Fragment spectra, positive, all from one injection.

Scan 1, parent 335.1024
DOMINANT [over 40%]: 271.0842 [C15H13NO4+•], 259.0865 [C17H11N2O+ (loss of C2H4O3)], 246.0774 [C13H12NO4+ (loss of C6H3N)], 243.0906 [C17H11N2+ (loss of C2H4O4)], 230.0825 [C13H12NO3+], 204.0797 [C15H10N+]
INTERMEDIATE [10 to 40%]: 335.0988, 317.0916 [C19H13N2O3+ (loss of H2O)], 289.0959 [C18H13N2O2+ (loss of CH2O2)], 272.0938, 258.0792 [C17H10N2O+•], 242.0823 [C14H12NO3+ (loss of C5H3NO)], 231.0884, 229.0752 [C16H9N2+], 218.0842 [C15H10N2+•], 217.0753 [C15H9N2+], 216.0737
MINOR [up to 10%]: 299.0748, 261.1012 [C17H13N2O+ (loss of C2H2O3)], 247.0861 [C16H11N2O+ (loss of C3H4O3)], 241.0778 [C17H9N2+ (loss of C2H6O4)], 232.1005, 219.0861, 215.0727, 214.0623, 203.0717 [C12H11O3+], 202.0627, 189.0657
Ion C19H15N2O4+, likely [M+H]+ of C19H14N2O4; structure open. Estimated probability 0.85. Observed at 14.5 min.

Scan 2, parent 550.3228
DOMINANT [over 40%]: 435.2580 [C22H35N4O5+], 407.2639 [C21H35N4O4+], 294.1801 [C15H24N3O3+], 86.0976 [C5H12N+]
INTERMEDIATE [10 to 40%]: 550.3248 [C27H44N5O7+ precursor], 322.1748, 229.1536, 209.0900, 181.0957, 116.0708 [C5H10NO2+], 70.0667
MINOR [up to 10%]: 342.2277, 227.1732, 199.1785
Ion C27H44N5O7+, likely [M+H]+ of C27H43N5O7; structure open. Likely class: Polypeptides. Estimated probability 0.93. Observed at 14.5 min.
Candidates for C27H43N5O7 [M+H]+, with the chance of each: CCC(C)C(NC(=O)C1CCCN1C(=O)C1CCC(=O)N1)C(=O)NC(C(=O)N1CCCC1C(=O)O)C(C)CC (in silico) (11%) | something else (89%)

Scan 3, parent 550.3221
DOMINANT [over 40%]: 435.2584 [C22H35N4O5+], 407.2616, 294.1788 [C10H24N5O5+], 86.0977 [C5H12N+]
INTERMEDIATE [10 to 40%]: 550.3181 [C27H44N5O7+ precursor], 322.1768 [C16H24N3O4+], 229.1535, 209.0901, 199.1817 [C11H23N2O+], 181.0963, 116.0707 [C5H10NO2+]
MINOR [up to 10%]: 390.2433, 321.1519, 227.1729, 70.0669
Ion C27H44N5O7+, likely [M+H]+ of C27H43N5O7; structure open. Likely class: Polypeptides. Estimated probability 0.93. Observed at 14.5 min.
Candidates for C27H43N5O7 [M+H]+, with the chance of each: CCC(C)C(NC(=O)C1CCCN1C(=O)C1CCC(=O)N1)C(=O)NC(C(=O)N1CCCC1C(=O)O)C(C)CC (in silico) (11%) | something else (89%)

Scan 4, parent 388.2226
DOMINANT [over 40%]: 355.0705, 266.9977, 217.1309, 144.1013 [C7H14NO2+], 70.0664 [C4H8N+]
INTERMEDIATE [10 to 40%]: 281.0393, 245.1288 [C14H17N2O2+], 129.0483, 120.0794, 73.0495
MINOR [up to 10%]: 291.1764, 291.1594 [C17H23O4+ (loss of C4H7N3)], 268.9761, 250.9603, 249.0081
Ion C21H30N3O4+, likely [M+H]+ of C21H29N3O4; structure open. Likely class: Carboxylic acids and derivatives. Estimated probability 0.97. Observed at 14.8 min.
Candidates for C21H29N3O4 [M+H]+, with the chance of each: CCOC(=O)C1CCCN1C(=O)C(Cc1ccccc1)NC(=O)C1CCCN1 (in silico) (17%) | something else (83%)

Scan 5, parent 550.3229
DOMINANT [over 40%]: 435.2589 [C22H35N4O5+], 407.2658 [C21H35N4O4+], 322.1750 [C16H24N3O4+], 294.1787 [C10H24N5O5+], 86.0969 [C5H12N+]
INTERMEDIATE [10 to 40%]: 550.3206 [C27H44N5O7+ precursor], 229.1548 [C11H21N2O3+], 209.0894, 199.1786, 181.0977 [C9H13N2O2+], 116.0694, 70.0668
MINOR [up to 10%]: 405.9751, 390.2394, 227.1771 [C12H23N2O2+]
Ion C27H44N5O7+, likely [M+H]+ of C27H43N5O7; structure open. Likely class: Polypeptides. Estimated probability 0.93. Observed at 14.5 min.
Candidates for C27H43N5O7 [M+H]+, with the chance of each: CCC(C)C(NC(=O)C1CCCN1C(=O)C1CCC(=O)N1)C(=O)NC(C(=O)N1CCCC1C(=O)O)C(C)CC (in silico) (11%) | something else (89%)

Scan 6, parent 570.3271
DOMINANT [over 40%]: 360.1917 [C19H26N3O4+], 263.1386 [C14H19N2O3+]
INTERMEDIATE [10 to 40%]: 570.3253 [C30H44N5O6+ precursor]
MINOR [up to 10%]: 211.1425, 183.1481, 70.0677
Ion C30H44N5O6+, likely [M+H]+ of C30H43N5O6; structure open. Estimated probability 0.97. Observed at 14.5 min.
Candidates for C30H43N5O6 [M+H]+, with the chance of each: CC(C)CC(N)C(=O)N1CCCC1C(=O)N1CCCC1C(=O)N1CCCC1C(=O)NC(Cc1ccccc1)C(=O)O (24%) | CCC(C)C(NC(=O)C1CCCN1)C(=O)N1CCCC1C(=O)N1CCCC1C(=O)NC(Cc1ccccc1)C(=O)O (in silico) (5%) | CCC(C)C(N)C(=O)N1CCCC1C(=O)N1CCCC1C(=O)N1CCCC1C(=O)NC(Cc1ccccc1)C(=O)O (in silico) (3%) | something else (68%)

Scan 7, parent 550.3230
DOMINANT [over 40%]: 435.2598 [C22H35N4O5+], 407.2645 [C21H35N4O4+], 294.1801 [C15H24N3O3+], 86.0978
INTERMEDIATE [10 to 40%]: 550.3191 [C27H44N5O7+ precursor], 322.1743, 229.1537, 209.0910, 199.1793, 181.0972 [C9H13N2O2+], 116.0708 [C5H10NO2+], 70.0674
MINOR [up to 10%]: 390.2382, 227.1791 [C17H23+]
Ion C27H44N5O7+, likely [M+H]+ of C27H43N5O7; structure open. Estimated probability 0.93. Observed at 14.5 min.
Candidates for C27H43N5O7 [M+H]+, with the chance of each: CCC(C)C(NC(=O)C1CCCN1C(=O)C1CCC(=O)N1)C(=O)NC(C(=O)N1CCCC1C(=O)O)C(C)CC (in silico) (11%) | something else (89%)

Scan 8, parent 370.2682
DOMINANT [over 40%]: 199.1859, 144.1031 [C7H14NO2+]
INTERMEDIATE [10 to 40%]: 224.1156 [C11H16N2O3+•], 163.0713 [C5H11N2O4+], 86.0982, 70.0680
MINOR [up to 10%]: 370.2711 [C19H36N3O4+ precursor], 208.1346, 206.0874
Ion C19H36N3O4+, likely [M+H]+ of C19H35N3O4; structure open. Estimated probability 0.95. Observed at 14.8 min.
Candidates for C19H35N3O4 [M+H]+, with the chance of each: CCOC(=O)C1CCCN1C(=O)C(NC(=O)C(N)C(C)CC)C(C)CC (in silico) (10%) | something else (90%)

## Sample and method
Source given for the study: vinegar
Instrument: Agilent 5977B,  TripleTOF5600
Material: commercial vinegar
Project: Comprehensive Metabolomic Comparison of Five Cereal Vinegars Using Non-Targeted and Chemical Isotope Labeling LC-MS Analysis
